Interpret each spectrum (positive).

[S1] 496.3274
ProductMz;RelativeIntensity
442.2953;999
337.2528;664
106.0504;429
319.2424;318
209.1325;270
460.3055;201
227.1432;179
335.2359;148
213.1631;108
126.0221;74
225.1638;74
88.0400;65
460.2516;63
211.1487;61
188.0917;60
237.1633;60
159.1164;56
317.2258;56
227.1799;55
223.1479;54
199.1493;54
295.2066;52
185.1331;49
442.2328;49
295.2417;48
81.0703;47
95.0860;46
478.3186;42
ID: Neutral formula C27H45NO7 ([M+H]+); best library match Ser-CA, SMILES CC(CCC(=O)NC(CO)C(=O)O)C1CCC2C3C(O)CC4CC(O)CCC4(C)C3CC(O)C12C. Belongs to Lipids and lipid-like molecules / Steroids and steroid derivatives. tR 4.7 min.
Fragment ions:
  m/z 81.0703 C6H9+
  m/z 88.0400 C3H6NO2+
  m/z 95.0860 C7H11+
  m/z 106.0504 C3H8NO3+
  m/z 159.1164 C12H15+
  m/z 185.1331 C14H17+
  m/z 188.0917 C8H14NO4+ from *C(C)CCC(=O)NC(CO)C(=O)O
  m/z 199.1493 C15H19+
  m/z 209.1325 C16H17+
  m/z 211.1487 C16H19+
  m/z 223.1479 C17H19+
  m/z 225.1638 C17H21+
  m/z 227.1432 C16H19O+
  m/z 227.1799 C17H23+
  m/z 237.1633 C18H21+
  m/z 319.2424 C24H31+
  m/z 337.2528 C24H33O+
  m/z 442.2953 C27H40NO4+ (loss of 3 H2O)
  m/z 460.3055 C27H42NO5+ (loss of 2 H2O)
  m/z 478.3186 C27H44NO6+ (loss of H2O)

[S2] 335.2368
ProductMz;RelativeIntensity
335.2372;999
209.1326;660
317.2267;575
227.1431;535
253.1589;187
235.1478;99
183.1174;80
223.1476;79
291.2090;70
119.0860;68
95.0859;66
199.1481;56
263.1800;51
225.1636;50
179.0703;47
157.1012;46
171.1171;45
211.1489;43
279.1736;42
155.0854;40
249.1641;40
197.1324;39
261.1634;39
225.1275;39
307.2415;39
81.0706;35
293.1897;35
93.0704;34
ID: Tentative composition C24H31O+. Confidence 0.85. tR 4.9 min.
Fragment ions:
  m/z 81.0706 C6H9+
  m/z 93.0704 C7H9+
  m/z 95.0859 C7H11+
  m/z 119.0860 C9H11+
  m/z 155.0854 C12H11+
  m/z 157.1012 C12H13+
  m/z 171.1171 C13H15+
  m/z 183.1174 C14H15+
  m/z 197.1324 C15H17+
  m/z 199.1481 C15H19+
  m/z 209.1326 C16H17+
  m/z 211.1489 C16H19+
  m/z 223.1476 C17H19+
  m/z 225.1275 C16H17O+
  m/z 225.1636 C17H21+
  m/z 227.1431 C16H19O+
  m/z 235.1478 C18H19+
  m/z 249.1641 C19H21+ (loss of C5H10O)
  m/z 253.1589 C18H21O+ (loss of C6H10)
  m/z 261.1634 C20H21+ (loss of C4H10O)
  m/z 263.1800 C20H23+ (loss of C4H8O)
  m/z 293.1897 C21H25O+ (loss of C3H6)
  m/z 317.2267 C24H29+ (loss of H2O)
  m/z 335.2372 precursor

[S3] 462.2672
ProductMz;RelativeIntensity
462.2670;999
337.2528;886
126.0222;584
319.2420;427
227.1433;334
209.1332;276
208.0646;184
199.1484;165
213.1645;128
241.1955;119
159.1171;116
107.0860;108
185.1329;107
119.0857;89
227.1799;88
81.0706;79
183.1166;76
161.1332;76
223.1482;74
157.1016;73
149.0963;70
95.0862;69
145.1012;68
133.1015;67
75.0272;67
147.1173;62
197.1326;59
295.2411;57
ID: Tentative composition C26H40NO4S+. Confidence 0.64. tR 5.0 min.
Fragment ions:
  m/z 75.0272 C3H7S+
  m/z 81.0706 C6H9+
  m/z 95.0862 C7H11+
  m/z 107.0860 C8H11+
  m/z 119.0857 C9H11+
  m/z 126.0222 C2H8NO3S+
  m/z 133.1015 C10H13+
  m/z 145.1012 C11H13+
  m/z 147.1173 C11H15+
  m/z 149.0963 C10H13O+
  m/z 157.1016 C12H13+
  m/z 159.1171 C12H15+
  m/z 161.1332 C12H17+
  m/z 183.1166 C14H15+
  m/z 185.1329 C14H17+
  m/z 197.1326 C15H17+
  m/z 199.1484 C15H19+
  m/z 208.0646 C7H14NO4S+
  m/z 209.1332 C16H17+
  m/z 213.1645 C16H21+
  m/z 223.1482 C17H19+
  m/z 227.1433 C16H19O+
  m/z 227.1799 C17H23+
  m/z 241.1955 C18H25+
  m/z 319.2420 C24H31+
  m/z 337.2528 C24H33O+
  m/z 462.2670 precursor

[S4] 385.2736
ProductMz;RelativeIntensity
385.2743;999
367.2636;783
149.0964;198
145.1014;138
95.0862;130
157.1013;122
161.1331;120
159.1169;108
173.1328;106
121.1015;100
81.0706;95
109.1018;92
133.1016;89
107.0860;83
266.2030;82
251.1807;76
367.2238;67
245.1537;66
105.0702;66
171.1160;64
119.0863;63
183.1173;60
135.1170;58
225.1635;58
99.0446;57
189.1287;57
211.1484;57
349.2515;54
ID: Ion formula C25H37O3+; adduct and structure open. Class: Steroids and steroid derivatives. Confidence 1.00. tR 5.2 min.
Fragment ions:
  m/z 81.0706 C6H9+
  m/z 95.0862 C7H11+
  m/z 99.0446 C5H7O2+
  m/z 105.0702 C8H9+
  m/z 107.0860 C8H11+
  m/z 109.1018 C8H13+
  m/z 119.0863 C9H11+
  m/z 121.1015 C9H13+
  m/z 133.1016 C10H13+
  m/z 135.1170 C10H15+
  m/z 145.1014 C11H13+
  m/z 149.0964 C10H13O+
  m/z 157.1013 C12H13+
  m/z 159.1169 C12H15+
  m/z 161.1331 C12H17+
  m/z 173.1328 C13H17+
  m/z 183.1173 C14H15+
  m/z 189.1287 C13H17O+
  m/z 211.1484 C16H19+
  m/z 225.1635 C17H21+
  m/z 245.1537 C16H21O2+
  m/z 251.1807 C19H23+
  m/z 266.2030 C20H26+•
  m/z 367.2636 C25H35O2+ (loss of H2O)
  m/z 385.2743 precursor

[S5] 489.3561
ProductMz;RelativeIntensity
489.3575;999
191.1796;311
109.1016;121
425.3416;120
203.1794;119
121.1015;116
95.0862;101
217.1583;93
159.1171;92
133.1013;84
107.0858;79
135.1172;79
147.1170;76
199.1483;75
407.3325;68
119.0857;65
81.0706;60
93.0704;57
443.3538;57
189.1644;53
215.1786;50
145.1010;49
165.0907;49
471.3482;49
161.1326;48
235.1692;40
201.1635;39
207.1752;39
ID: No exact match. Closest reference: Platanic acid, CC(=O)C1CCC2(C(=O)O)CCC3(C)C(CCC4C5(C)CCC(O)C(C)(C)C5CCC43C)C12 ([M+H]+ 459.3469), shifted by +30.0106 (+CH2O). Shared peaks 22, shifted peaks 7. Likely C30H48O5, observed as [M+H]+. The link is tentative. tR 5.5 min.
Fragment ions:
  m/z 81.0706 C6H9+
  m/z 93.0704 C7H9+
  m/z 95.0862 C7H11+
  m/z 107.0858 C8H11+
  m/z 109.1016 C8H13+
  m/z 119.0857 C9H11+
  m/z 121.1015 C9H13+
  m/z 133.1013 C10H13+
  m/z 135.1172 C10H15+
  m/z 145.1010 C11H13+
  m/z 147.1170 C11H15+
  m/z 159.1171 C12H15+
  m/z 161.1326 C12H17+
  m/z 189.1644 C14H21+
  m/z 191.1796 C14H23+
  m/z 201.1635 C15H21+
  m/z 203.1794 C15H23+
  m/z 207.1752 C14H23O+
  m/z 217.1583 C15H21O+
  m/z 235.1692 C15H23O2+
  m/z 407.3325 C29H43O+ (loss of CH6O4)
  m/z 425.3416 C29H45O2+ (loss of CH2O2 + H2O)
  m/z 443.3538 C29H47O3+ (loss of CH2O2)
  m/z 471.3482 C30H47O4+ (loss of H2O)
  m/z 489.3575 precursor

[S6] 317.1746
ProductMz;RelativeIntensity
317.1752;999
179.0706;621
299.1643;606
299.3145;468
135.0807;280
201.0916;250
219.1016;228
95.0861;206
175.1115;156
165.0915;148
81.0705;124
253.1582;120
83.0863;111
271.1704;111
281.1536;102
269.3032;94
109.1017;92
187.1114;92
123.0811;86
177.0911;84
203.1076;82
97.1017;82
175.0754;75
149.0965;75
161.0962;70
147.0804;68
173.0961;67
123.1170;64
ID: Ion formula C19H25O4+; adduct and structure open. Confidence 0.99. tR 5.6 min.
Fragment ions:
  m/z 81.0705 C6H9+
  m/z 83.0863 C6H11+
  m/z 95.0861 C7H11+
  m/z 97.1017 C7H13+
  m/z 109.1017 C8H13+
  m/z 123.0811 C8H11O+
  m/z 123.1170 C9H15+
  m/z 135.0807 C9H11O+
  m/z 147.0804 C10H11O+
  m/z 149.0965 C10H13O+
  m/z 161.0962 C11H13O+
  m/z 165.0915 C10H13O2+
  m/z 173.0961 C12H13O+
  m/z 175.0754 C11H11O2+
  m/z 175.1115 C12H15O+
  m/z 177.0911 C11H13O2+
  m/z 179.0706 C10H11O3+
  m/z 187.1114 C13H15O+
  m/z 201.0916 C13H13O2+
  m/z 203.1076 C13H15O2+
  m/z 219.1016 C13H15O3+ (loss of C6H10O)
  m/z 271.1704 C18H23O2+ (loss of CH2O2)
  m/z 281.1536 C19H21O2+ (loss of 2 H2O)
  m/z 299.1643 C19H23O3+ (loss of H2O)
  m/z 317.1752 precursor

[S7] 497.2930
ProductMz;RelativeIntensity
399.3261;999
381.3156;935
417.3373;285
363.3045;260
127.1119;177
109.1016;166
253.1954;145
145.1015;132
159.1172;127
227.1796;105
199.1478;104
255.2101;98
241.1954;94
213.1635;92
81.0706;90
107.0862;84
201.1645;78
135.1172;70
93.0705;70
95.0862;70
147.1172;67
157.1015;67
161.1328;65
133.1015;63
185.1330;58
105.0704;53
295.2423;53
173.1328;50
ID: Ion formula C27H45O6S+; adduct and structure open. Class: Steroids and steroid derivatives. Confidence 1.00. tR 5.7 min.
Fragment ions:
  m/z 81.0706 C6H9+
  m/z 93.0705 C7H9+
  m/z 95.0862 C7H11+
  m/z 105.0704 C8H9+
  m/z 107.0862 C8H11+
  m/z 109.1016 C8H13+
  m/z 127.1119 C8H15O+
  m/z 133.1015 C10H13+
  m/z 135.1172 C10H15+
  m/z 145.1015 C11H13+
  m/z 147.1172 C11H15+
  m/z 157.1015 C12H13+
  m/z 159.1172 C12H15+
  m/z 161.1328 C12H17+
  m/z 173.1328 C13H17+
  m/z 185.1330 C14H17+
  m/z 199.1478 C15H19+
  m/z 201.1645 C15H21+
  m/z 213.1635 C16H21+
  m/z 227.1796 C17H23+
  m/z 241.1954 C18H25+
  m/z 253.1954 C19H25+
  m/z 295.2423 C22H31+
  m/z 399.3261 C27H43O2+ (loss of H2O4S)
  m/z 417.3373 C27H45O3+ (loss of SO3)

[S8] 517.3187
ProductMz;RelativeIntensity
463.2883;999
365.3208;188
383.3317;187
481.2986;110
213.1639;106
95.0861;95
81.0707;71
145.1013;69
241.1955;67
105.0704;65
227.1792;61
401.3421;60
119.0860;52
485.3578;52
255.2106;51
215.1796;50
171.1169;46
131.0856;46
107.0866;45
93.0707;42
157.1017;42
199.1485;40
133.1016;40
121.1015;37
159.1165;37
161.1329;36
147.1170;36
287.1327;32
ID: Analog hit: 5beta-Cholestane-3alpha,7alpha,12alpha,26-tetrol | CC(CO)CCCC(C)C1CCC2C3C(O)CC4CC(O)CCC4(C)C3CC(O)C12C | [M+H]+ | delta +79.9568 | +O3S. (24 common, 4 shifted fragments) Likely C27H48O7S, observed as [M+H]+. The link is tentative. tR 6.5 min.
Fragment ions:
  m/z 95.0861 C7H11+
  m/z 105.0704 C8H9+
  m/z 107.0866 C8H11+
  m/z 119.0860 C9H11+
  m/z 121.1015 C9H13+
  m/z 131.0856 C10H11+
  m/z 133.1016 C10H13+
  m/z 145.1013 C11H13+
  m/z 147.1170 C11H15+
  m/z 157.1017 C12H13+
  m/z 159.1165 C12H15+
  m/z 161.1329 C12H17+
  m/z 171.1169 C13H15+
  m/z 199.1485 C15H19+
  m/z 213.1639 C16H21+
  m/z 215.1796 C16H23+
  m/z 227.1792 C17H23+
  m/z 241.1955 C18H25+
  m/z 255.2106 C19H27+
  m/z 463.2883 C27H43O4S+ (loss of 3 H2O)
  m/z 481.2986 C27H45O5S+ (loss of 2 H2O)

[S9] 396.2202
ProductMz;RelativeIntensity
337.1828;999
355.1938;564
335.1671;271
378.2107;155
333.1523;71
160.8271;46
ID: Precursor ion composition C21H34NO4S+; no structure assigned. tR 6.7 min.
Fragment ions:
  m/z 333.1523 C19H25O3S+ (loss of C2H9NO)
  m/z 335.1671 C19H27O3S+ (loss of C2H7NO)
  m/z 337.1828 C19H29O3S+ (loss of C2H5NO)
  m/z 355.1938 C19H31O4S+ (loss of C2H3N)
  m/z 378.2107 C21H32NO3S+ (loss of H2O)

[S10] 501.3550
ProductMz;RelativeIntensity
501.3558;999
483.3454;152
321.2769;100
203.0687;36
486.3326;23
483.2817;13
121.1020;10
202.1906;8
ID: Likely formula C29H50O5 ([M+Na]+, ion C29H50NaO5+). Class: Prenol lipids. Confidence 0.86. tR 7.4 min.
Fragment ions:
  m/z 121.1020 C9H13+
  m/z 203.0687 C10H12NaO3+
  m/z 321.2769 C19H38NaO2+
  m/z 483.3454 C29H48NaO4+ (loss of H2O)
  m/z 486.3326 C28H47NaO5+•
  m/z 501.3558 precursor

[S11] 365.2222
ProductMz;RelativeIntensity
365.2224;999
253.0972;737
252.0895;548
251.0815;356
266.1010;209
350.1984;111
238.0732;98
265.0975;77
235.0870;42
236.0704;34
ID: Likely formula C23H28N2O2 ([M+H]+, ion C23H29N2O2+). Class: Anthracenes. Confidence 0.97. tR 7.9 min.
Fragment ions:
  m/z 235.0870 C15H11N2O+
  m/z 236.0704 C15H10NO2+
  m/z 238.0732 C14H10N2O2+•
  m/z 251.0815 C15H11N2O2+
  m/z 252.0895 C15H12N2O2+•
  m/z 253.0972 C15H13N2O2+
  m/z 265.0975 C16H13N2O2+
  m/z 350.1984 C22H26N2O2+•
  m/z 365.2224 precursor
Possible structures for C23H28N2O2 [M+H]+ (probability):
  1-(methylamino)-4-(octylamino)anthracene-9,10-dione, CCCCCCCCNc1ccc(NC)c2c1C(=O)c1ccccc1C2=O, p=47%
  1-(2-ethylhexylamino)-4-(methylamino)anthracene-9,10-dione, CCCCC(CC)CNc1ccc(NC)c2c1C(=O)c1ccccc1C2=O, p=18%
  other, p=35%

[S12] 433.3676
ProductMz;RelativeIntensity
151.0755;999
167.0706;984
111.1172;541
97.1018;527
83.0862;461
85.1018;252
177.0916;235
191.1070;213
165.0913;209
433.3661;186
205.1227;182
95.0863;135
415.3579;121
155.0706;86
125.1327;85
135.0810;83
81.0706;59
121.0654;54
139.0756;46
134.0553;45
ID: Ion formula C28H49O3+; adduct and structure open. Class: Prenol lipids. Confidence 1.00. tR 9.2 min.
Fragment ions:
  m/z 81.0706 C6H9+
  m/z 83.0862 C6H11+
  m/z 85.1018 C6H13+
  m/z 95.0863 C7H11+
  m/z 97.1018 C7H13+
  m/z 111.1172 C8H15+
  m/z 121.0654 C8H9O+
  m/z 125.1327 C9H17+
  m/z 135.0810 C9H11O+
  m/z 139.0756 C8H11O2+
  m/z 151.0755 C9H11O2+
  m/z 155.0706 C8H11O3+
  m/z 165.0913 C10H13O2+
  m/z 167.0706 C9H11O3+
  m/z 177.0916 C11H13O2+
  m/z 191.1070 C12H15O2+
  m/z 205.1227 C13H17O2+
  m/z 415.3579 C28H47O2+ (loss of H2O)
  m/z 433.3661 precursor
Possible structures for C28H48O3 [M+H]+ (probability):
  Cc1c(C)c2c(c(O)c1O)CCC(C)(CCCC(C)CCCC(C)CCCC(C)C)O2, p=24%
  CC1=C(C)C2(O)OC(C)(CCCC(C)CCCC(C)CCCC(C)C)CCC2=CC1=O, p=12%
  Cc1cc(O)c(CO)c2c1OC(C)(CCCC(C)CCCC(C)CCCC(C)C)CC2, p=9%
  beta-Tocopheryl quinone, CC1=CC(=O)C(C)=C(CCC(C)(O)CCCC(C)CCCC(C)CCCC(C)C)C1=O, p=4%
  COc1cc2c(c(C)c1O)OC(C)(CCCC(C)CCCC(C)CCCC(C)C)CC2, p=3%
  other, p=48%

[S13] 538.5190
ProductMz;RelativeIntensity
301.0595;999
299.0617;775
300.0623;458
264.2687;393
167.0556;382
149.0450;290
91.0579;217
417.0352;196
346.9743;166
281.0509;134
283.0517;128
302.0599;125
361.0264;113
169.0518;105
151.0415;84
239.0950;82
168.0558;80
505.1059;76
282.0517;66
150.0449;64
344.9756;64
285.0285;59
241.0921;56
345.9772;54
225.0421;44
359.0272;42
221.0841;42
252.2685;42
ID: ceramide; Cer 18:1;O2/16:0; C34H67NO3; [M+H]+. tR 9.5 min.
Fragment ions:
  m/z 252.2685 C17H34N+
  m/z 264.2687 C18H34N+

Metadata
Source: Mus musculus
MS platform: Q Exactive
Sample: treatment: normal diet (control); material: feces; method: C18 reverse phase, ESI positive, Q Exactive, microflow; health: healthy; time: day 12; extract: methanol-water (4:1); diet phase: returned to normal diet
Title: 09182020 Mouse diet study microflow
